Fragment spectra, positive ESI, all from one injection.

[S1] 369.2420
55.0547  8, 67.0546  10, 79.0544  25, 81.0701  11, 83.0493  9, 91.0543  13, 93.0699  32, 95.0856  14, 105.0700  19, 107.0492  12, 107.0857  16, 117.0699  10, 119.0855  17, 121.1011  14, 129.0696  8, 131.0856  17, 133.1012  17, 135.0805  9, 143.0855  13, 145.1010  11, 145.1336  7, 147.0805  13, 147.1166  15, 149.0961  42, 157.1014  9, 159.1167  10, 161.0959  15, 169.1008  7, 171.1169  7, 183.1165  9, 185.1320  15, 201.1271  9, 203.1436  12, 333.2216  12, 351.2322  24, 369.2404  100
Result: Composition C24H33O3+; not identified further. (p = 0.97). Retention 7.0 min.
Peak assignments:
  369.2404 = C24H33O3+ (precursor)
  351.2322 = C24H31O2+
  333.2216 = C24H29O+
  203.1436 = C14H19O+
  201.1271 = C14H17O+
  185.1320 = C14H17+
  183.1165 = C14H15+
  171.1169 = C13H15+
  169.1008 = C13H13+
  161.0959 = C11H13O+
  159.1167 = C12H15+
  157.1014 = C12H13+
  149.0961 = C10H13O+
  147.1166 = C11H15+
  147.0805 = C10H11O+
  145.1010 = C11H13+
  143.0855 = C11H11+
  135.0805 = C9H11O+
  131.0856 = C10H11+
  129.0696 = C10H9+
  119.0855 = C9H11+
  117.0699 = C9H9+
  107.0857 = C8H11+
  107.0492 = C7H7O+
  105.0700 = C8H9+
  95.0856 = C7H11+
  93.0699 = C7H9+
  91.0543 = C7H7+
  83.0493 = C5H7O+
  81.0701 = C6H9+
  79.0544 = C6H7+
  67.0546 = C5H7+
  55.0547 = C4H7+
Possible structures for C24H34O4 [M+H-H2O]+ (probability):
  Macrolactin N, CC1CCCC=CCCC(=O)CCCC=CC=CC(O)CC=CC=CC(=O)O1: 0.07
  CC(=O)C1=CCC2(C)C3CC=C4C(CC(O)C(O)C4(C)C)C3(C)C(=O)CC12C: 0.05
  other: 0.88

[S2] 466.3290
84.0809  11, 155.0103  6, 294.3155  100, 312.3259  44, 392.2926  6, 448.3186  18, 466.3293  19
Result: Likely formula C23H48NO6P ([M+H]+, ion C23H49NO6P+). (p = 0.97). Retention 7.1 min.
Peak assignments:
  466.3293 = C23H49NO6P+ (precursor)
  448.3186 = C23H47NO5P+
  392.2926 = C20H43NO4P+
  312.3259 = C20H42NO+
  294.3155 = C20H40N+
  155.0103 = C3H8O5P+
  84.0809 = C5H10N+

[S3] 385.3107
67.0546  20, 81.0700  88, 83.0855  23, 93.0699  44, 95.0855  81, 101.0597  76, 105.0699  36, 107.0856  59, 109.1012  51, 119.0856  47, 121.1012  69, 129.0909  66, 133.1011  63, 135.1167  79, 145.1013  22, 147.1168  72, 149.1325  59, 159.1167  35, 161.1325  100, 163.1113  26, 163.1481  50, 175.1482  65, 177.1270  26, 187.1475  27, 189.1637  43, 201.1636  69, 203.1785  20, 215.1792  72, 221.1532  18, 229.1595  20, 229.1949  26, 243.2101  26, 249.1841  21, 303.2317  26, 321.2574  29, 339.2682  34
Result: Composition C26H41O2+; not identified further. Class: Steroids and steroid derivatives. (p = 1.00). Retention 7.1 min.
Peak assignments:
  339.2682 = C24H35O+
  321.2574 = C24H33+
  303.2317 = C20H31O2+
  249.1841 = C16H25O2+
  243.2101 = C18H27+
  229.1949 = C17H25+
  229.1595 = C16H21O+
  221.1532 = C14H21O2+
  215.1792 = C16H23+
  203.1785 = C15H23+
  201.1636 = C15H21+
  189.1637 = C14H21+
  187.1475 = C14H19+
  177.1270 = C12H17O+
  175.1482 = C13H19+
  163.1481 = C12H19+
  163.1113 = C11H15O+
  161.1325 = C12H17+
  159.1167 = C12H15+
  149.1325 = C11H17+
  147.1168 = C11H15+
  145.1013 = C11H13+
  135.1167 = C10H15+
  129.0909 = C7H13O2+
  119.0856 = C9H11+
  109.1012 = C8H13+
  107.0856 = C8H11+
  105.0699 = C8H9+
  101.0597 = C5H9O2+
  95.0855 = C7H11+
  93.0699 = C7H9+
  83.0855 = C6H11+
  81.0700 = C6H9+
  67.0546 = C5H7+

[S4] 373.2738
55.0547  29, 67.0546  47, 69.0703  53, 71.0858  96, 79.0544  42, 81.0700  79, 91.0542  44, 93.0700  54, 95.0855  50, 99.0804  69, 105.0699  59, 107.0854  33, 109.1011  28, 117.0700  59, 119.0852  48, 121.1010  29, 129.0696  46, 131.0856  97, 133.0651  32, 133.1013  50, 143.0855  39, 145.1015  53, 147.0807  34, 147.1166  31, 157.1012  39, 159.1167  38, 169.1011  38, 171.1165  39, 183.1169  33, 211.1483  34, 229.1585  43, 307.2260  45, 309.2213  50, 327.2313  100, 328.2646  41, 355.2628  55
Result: Composition C24H37O3+; not identified further. (p = 1.00). Retention 7.1 min.
Peak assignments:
  355.2628 = C24H35O2+
  327.2313 = C22H31O2+
  309.2213 = C22H29O+
  307.2260 = C19H31O3+
  229.1585 = C16H21O+
  211.1483 = C16H19+
  183.1169 = C14H15+
  171.1165 = C13H15+
  169.1011 = C13H13+
  159.1167 = C12H15+
  157.1012 = C12H13+
  147.1166 = C11H15+
  147.0807 = C10H11O+
  145.1015 = C11H13+
  143.0855 = C11H11+
  133.0651 = C9H9O+
  131.0856 = C10H11+
  129.0696 = C10H9+
  119.0852 = C9H11+
  117.0700 = C9H9+
  109.1011 = C8H13+
  107.0854 = C8H11+
  105.0699 = C8H9+
  99.0804 = C6H11O+
  95.0855 = C7H11+
  93.0700 = C7H9+
  91.0542 = C7H7+
  81.0700 = C6H9+
  79.0544 = C6H7+
  71.0858 = C5H11+
  69.0703 = C5H9+
  67.0546 = C5H7+
  55.0547 = C4H7+

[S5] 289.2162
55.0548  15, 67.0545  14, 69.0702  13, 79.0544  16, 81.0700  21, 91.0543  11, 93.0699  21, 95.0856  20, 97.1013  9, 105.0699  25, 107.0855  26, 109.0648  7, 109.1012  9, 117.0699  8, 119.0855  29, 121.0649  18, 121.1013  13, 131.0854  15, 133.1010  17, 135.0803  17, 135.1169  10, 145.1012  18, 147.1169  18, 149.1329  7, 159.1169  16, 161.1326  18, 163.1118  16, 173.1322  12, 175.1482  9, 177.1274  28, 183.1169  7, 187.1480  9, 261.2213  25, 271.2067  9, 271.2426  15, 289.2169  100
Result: Composition C19H29O2+; not identified further. (p = 1.00). Retention 7.1 min.
Peak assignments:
  289.2169 = C19H29O2+ (precursor)
  271.2067 = C19H27O+
  261.2213 = C18H29O+
  187.1480 = C14H19+
  177.1274 = C12H17O+
  175.1482 = C13H19+
  173.1322 = C13H17+
  163.1118 = C11H15O+
  161.1326 = C12H17+
  159.1169 = C12H15+
  149.1329 = C11H17+
  147.1169 = C11H15+
  145.1012 = C11H13+
  135.1169 = C10H15+
  135.0803 = C9H11O+
  131.0854 = C10H11+
  121.0649 = C8H9O+
  119.0855 = C9H11+
  117.0699 = C9H9+
  109.1012 = C8H13+
  109.0648 = C7H9O+
  107.0855 = C8H11+
  105.0699 = C8H9+
  97.1013 = C7H13+
  95.0856 = C7H11+
  93.0699 = C7H9+
  91.0543 = C7H7+
  81.0700 = C6H9+
  79.0544 = C6H7+
  69.0702 = C5H9+
  67.0545 = C5H7+
  55.0548 = C4H7+

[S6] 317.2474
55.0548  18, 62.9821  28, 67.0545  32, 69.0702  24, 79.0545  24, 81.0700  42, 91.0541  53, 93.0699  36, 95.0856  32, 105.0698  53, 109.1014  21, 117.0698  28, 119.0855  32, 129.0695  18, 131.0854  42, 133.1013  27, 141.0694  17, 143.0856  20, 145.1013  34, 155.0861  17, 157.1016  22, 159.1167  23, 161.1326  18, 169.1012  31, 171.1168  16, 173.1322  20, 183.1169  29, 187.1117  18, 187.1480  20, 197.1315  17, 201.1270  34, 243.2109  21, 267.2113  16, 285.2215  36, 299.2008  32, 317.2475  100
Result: Composition C21H33O2+; not identified further. (p = 1.00). Retention 7.2 min.
Peak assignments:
  317.2475 = C21H33O2+ (precursor)
  285.2215 = C20H29O+
  267.2113 = C20H27+
  243.2109 = C18H27+
  201.1270 = C14H17O+
  187.1480 = C14H19+
  187.1117 = C13H15O+
  173.1322 = C13H17+
  171.1168 = C13H15+
  169.1012 = C13H13+
  161.1326 = C12H17+
  159.1167 = C12H15+
  157.1016 = C12H13+
  155.0861 = C12H11+
  145.1013 = C11H13+
  143.0856 = C11H11+
  141.0694 = C11H9+
  131.0854 = C10H11+
  129.0695 = C10H9+
  119.0855 = C9H11+
  117.0698 = C9H9+
  109.1014 = C8H13+
  105.0698 = C8H9+
  95.0856 = C7H11+
  93.0699 = C7H9+
  91.0541 = C7H7+
  81.0700 = C6H9+
  79.0545 = C6H7+
  69.0702 = C5H9+
  67.0545 = C5H7+
  55.0548 = C4H7+

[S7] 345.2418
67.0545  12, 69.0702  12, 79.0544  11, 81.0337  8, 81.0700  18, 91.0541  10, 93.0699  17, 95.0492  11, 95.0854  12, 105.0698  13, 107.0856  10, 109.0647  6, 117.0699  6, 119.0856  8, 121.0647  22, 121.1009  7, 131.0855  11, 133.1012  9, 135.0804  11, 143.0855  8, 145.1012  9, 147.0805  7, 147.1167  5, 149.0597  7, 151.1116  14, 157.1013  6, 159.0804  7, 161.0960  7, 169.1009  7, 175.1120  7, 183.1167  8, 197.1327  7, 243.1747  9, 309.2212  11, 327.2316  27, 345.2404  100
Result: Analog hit: Prostaglandin A1 | CCCCCC(O)C=CC1C=CC(=O)C1CCCCCCC(=O)O | [M+H-H2O]+ | delta +26.0157 | +C2H2. That gives C22H33O3+. The formula is firmer than the structure. Retention 7.2 min.
Peak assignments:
  345.2404 = C22H33O3+ (precursor)
  327.2316 = C22H31O2+
  309.2212 = C22H29O+
  197.1327 = C15H17+
  183.1167 = C14H15+
  169.1009 = C13H13+
  161.0960 = C11H13O+
  159.0804 = C11H11O+
  157.1013 = C12H13+
  147.1167 = C11H15+
  147.0805 = C10H11O+
  145.1012 = C11H13+
  143.0855 = C11H11+
  135.0804 = C9H11O+
  131.0855 = C10H11+
  121.0647 = C8H9O+
  119.0856 = C9H11+
  117.0699 = C9H9+
  109.0647 = C7H9O+
  107.0856 = C8H11+
  105.0698 = C8H9+
  95.0854 = C7H11+
  95.0492 = C6H7O+
  93.0699 = C7H9+
  91.0541 = C7H7+
  81.0700 = C6H9+
  81.0337 = C5H5O+
  79.0544 = C6H7+
  69.0702 = C5H9+
  67.0545 = C5H7+

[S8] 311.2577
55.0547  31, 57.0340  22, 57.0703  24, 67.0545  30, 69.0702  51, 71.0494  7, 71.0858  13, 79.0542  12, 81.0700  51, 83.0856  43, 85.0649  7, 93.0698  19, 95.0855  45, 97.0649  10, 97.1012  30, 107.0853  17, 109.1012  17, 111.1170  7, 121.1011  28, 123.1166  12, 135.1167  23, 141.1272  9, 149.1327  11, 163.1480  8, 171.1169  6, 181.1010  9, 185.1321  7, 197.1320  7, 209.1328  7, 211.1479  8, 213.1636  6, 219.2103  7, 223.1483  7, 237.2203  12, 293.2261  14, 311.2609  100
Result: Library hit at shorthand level: MG 16:1 | C19H36O4 | [M+H-H2O]+. Class: monoacylglycerol. Retention 7.2 min.
Peak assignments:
  311.2609 = C19H35O3+ (precursor)
  237.2203 = C16H29O+
  219.2103 = C16H27+
  163.1480 = C12H19+
  149.1327 = C11H17+
  141.1272 = C9H17O+
  135.1167 = C10H15+
  123.1166 = C9H15+
  111.1170 = C8H15+
  109.1012 = C8H13+
  107.0853 = C8H11+
  97.1012 = C7H13+
  97.0649 = C6H9O+
  95.0855 = C7H11+
  93.0698 = C7H9+
  85.0649 = C5H9O+
  83.0856 = C6H11+
  81.0700 = C6H9+
  79.0542 = C6H7+
  71.0858 = C5H11+
  71.0494 = C4H7O+
  69.0702 = C5H9+
  67.0545 = C5H7+
  57.0703 = C4H9+
  57.0340 = C3H5O+
  55.0547 = C4H7+

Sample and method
Source given for the study: environmental samples
Mass spectrometer: Q Exactive
Preparation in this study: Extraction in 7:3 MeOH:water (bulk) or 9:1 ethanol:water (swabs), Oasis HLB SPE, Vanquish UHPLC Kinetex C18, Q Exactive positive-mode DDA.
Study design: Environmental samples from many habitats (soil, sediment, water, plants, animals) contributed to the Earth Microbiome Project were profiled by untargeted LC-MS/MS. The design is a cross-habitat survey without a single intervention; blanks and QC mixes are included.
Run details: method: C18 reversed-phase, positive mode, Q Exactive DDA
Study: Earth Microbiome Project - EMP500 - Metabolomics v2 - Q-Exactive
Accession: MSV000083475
